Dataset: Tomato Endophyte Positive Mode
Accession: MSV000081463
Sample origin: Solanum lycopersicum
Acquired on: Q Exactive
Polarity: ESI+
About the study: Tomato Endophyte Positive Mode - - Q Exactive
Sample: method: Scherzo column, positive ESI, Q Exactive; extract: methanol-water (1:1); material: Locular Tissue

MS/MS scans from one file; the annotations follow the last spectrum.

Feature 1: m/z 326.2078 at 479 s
308.1965;100(C16H26N3O3+ (H2O lost)) 326.2075;73(precursor) 81.0450;60(C4H5N2+) 124.0871;46(C6H10N3+) 125.0711;45(C6H9N2O+) 142.0977;33(C6H12N3O+) 107.0604;31(C6H7N2+) 95.0605;18(C5H7N2+) 164.0427;10 248.1760;8(C14H22N3O+ (C2H6O3 lost)) 86.0966;7(C5H12N+) 266.1861;7(C14H24N3O2+ (C2H4O2 lost)) 163.0393;7(C9H7O3+) 70.0655;7(C4H8N+) 132.0809;4 83.0606;3 120.0809;3 99.0552;2 80.0496;2
Feature 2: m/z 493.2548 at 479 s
115.0867;100(C5H11N2O+) 98.0601;69(C5H8NO+) 263.1389;64(C14H19N2O3+) 99.0918;23(C5H11N2+) 72.0811;19(C4H10N+) 475.2442;16(C25H35N2O7+ (H2O lost)) 70.0655;16(C4H8N+) 165.0787;11(C9H11NO2+•) 177.0548;11(C10H9O3+) 265.1547;9(C14H21N2O3+) 137.0598;9(C8H9O2+) 193.0862;8(C11H13O3+) 211.0968;7(C11H15O4+) 86.0965;6(C5H12N+) 236.1287;6(C13H18NO3+) 264.1468;6 120.0808;4(C8H10N+) 229.1549;4(C11H21N2O3+) 165.0555;4(C9H9O3+) 133.0285;4(C8H5O2+) 84.0810;3 145.0287;3 344.1264;3 192.1019;2 192.0645;2 220.1331;2
Feature 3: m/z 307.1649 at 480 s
147.0442;100(C9H7O2+) 161.1287;39(C7H17N2O2+) 84.0810;14(C5H10N+) 130.0864;14(C6H12NO2+) 307.1649;12(precursor) 119.0493;12(C8H7O+) 98.0965;4(C6H12N+) 91.0543;3
Feature 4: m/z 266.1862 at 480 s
248.1759;100(C14H22N3O+ (H2O lost)) 81.0450;45(C4H5N2+) 125.0711;41(C6H9N2O+) 266.1865;40(precursor) 124.0871;30(C6H10N3+) 142.0978;23(C6H12N3O+) 107.0605;23(C6H7N2+) 95.0605;14(C5H7N2+) 120.0809;3 99.0553;2 70.0654;2
Feature 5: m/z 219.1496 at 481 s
131.0493;100(C9H7O+ (C4H12N2 lost)) 202.1228;42(C13H16NO+ (NH3 lost)) 103.0543;14(C8H7+) 219.1496;13(precursor) 72.0811;13(C4H10N+)
Feature 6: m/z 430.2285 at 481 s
85.0286;100(C4H5O2+) 145.0497;61(C6H9O4+) 127.0391;33(C6H7O3+) 97.0285;23(C5H5O2+) 163.0603;18(C6H11O5+) 84.0810;9 86.0966;9 109.0285;9(C6H5O2+) 91.0391;7(C3H7O3+) 81.0338;4(C5H5O+) 99.0442;4 110.0715;4 70.0655;4 220.0974;4 73.0288;3 251.1493;2
Feature 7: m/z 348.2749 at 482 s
348.2751;100(precursor) 330.2640;26(C18H36NO4+ (H2O lost)) 268.2635;20(C17H34NO+ (CH4O4 lost)) 312.2530;13(C18H34NO3+ (2 H2O lost)) 95.0856;13(C7H11+) 81.0701;13(C6H9+) 93.0700;10(C7H9+) 294.2424;10(C18H32NO2+ (3 H2O lost)) 123.0442;9(C7H7O2+) 79.0545;7(C6H7+) 107.0857;5(C8H11+) 109.1013;5(C8H13+) 121.1014;5(C9H13+) 123.0805;5(C8H11O+) 170.1542;4(C10H20NO+) 119.0858;4(C9H11+) 276.2319;4(C18H30NO+ (H8O4 lost)) 86.0966;4(C5H12N+) 135.1170;4(C10H15+) 91.0544;4(C7H7+) 156.1387;3(C9H18NO+) 222.1128;3 83.0857;3(C6H11+) 270.2428;3(C16H32NO2+ (C2H6O3 lost)) 105.0700;3(C8H9+) 250.2536;3(C17H32N+ (CH6O5 lost)) 158.1542;2(C9H20NO+) 97.0648;2(C6H9O+) 97.1012;2(C7H13+) 217.1376;2 123.1169;2(C9H15+) 137.0962;2(C9H13O+) 70.0655;2(C4H8N+) 133.1010;2(C10H13+) 286.2739;2(C17H36NO2+ (CH2O3 lost)) 142.1593;2(C9H20N+)
Feature 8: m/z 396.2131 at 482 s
208.0971;100(C11H14NO3+) 396.2128;48(precursor) 190.0864;46(C11H12NO2+) 144.1021;35(C7H14NO2+) 161.1287;32(C7H17N2O2+) 84.0809;32(C5H10N+) 350.2079;24(C18H28N3O4+ (CH2O2 lost)) 70.0655;12(C4H8N+) 86.0966;9(C5H12N+) 136.0759;8(C8H10NO+) 129.1024;8(C6H13N2O+) 120.0809;7(C8H10N+) 72.0812;7(C4H10N+) 164.1070;6(C10H14NO+) 173.1289;6(C8H17N2O2+) 378.2022;5(C19H28N3O5+ (H2O lost)) 196.0970;5(C10H14NO3+) 110.0714;4(C5H8N3+) 153.0421;4 283.1256;4 136.0400;3 179.0703;3 162.0917;3 232.1908;2 233.1942;2

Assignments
1 (326.2078): C16H28N3O4+; most likely C16H27N3O4 as [M+H]+. No structure assigned. Likely class: Fatty Acyls.
2 (493.2548): C25H37N2O8+; most likely C25H36N2O8 as [M+H]+. No structure assigned.
3 (307.1649): C16H23N2O4+; most likely C16H22N2O4 as [M+H]+. No structure assigned.
4 (266.1862): Formula only (level 4): C14H23N3O2, [M+H]+.
5 (219.1496): Ion formula C13H19N2O+; adduct and structure open. Likely class: Cinnamic acids and derivatives.
6 (430.2285): C17H36NO11+; most likely C17H32O11 as [M+NH4]+. No structure assigned. Likely class: Fatty Acyls.
Possible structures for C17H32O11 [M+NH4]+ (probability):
CCCCCOC1OC(CO)C(OC2OC(CO)C(O)C(O)C2O)C(O)C1O, p=0.06
CCCC(C)OC1OC(COC2OC(CO)C(O)C(O)C2O)C(O)C(O)C1O, p=0.04
Isopentyl gentiobioside, CC(C)CCOC1OC(COC2OC(CO)C(O)C(O)C2O)C(O)C(O)C1O, p=0.03
not listed, p=0.87
7 (348.2749): C18H38NO5+; most likely C18H37NO5 as [M+H]+. No structure assigned.
8 (396.2131): C19H30N3O6+; most likely C19H29N3O6 as [M+H]+. No structure assigned. Likely class: Carboxylic acids and derivatives.
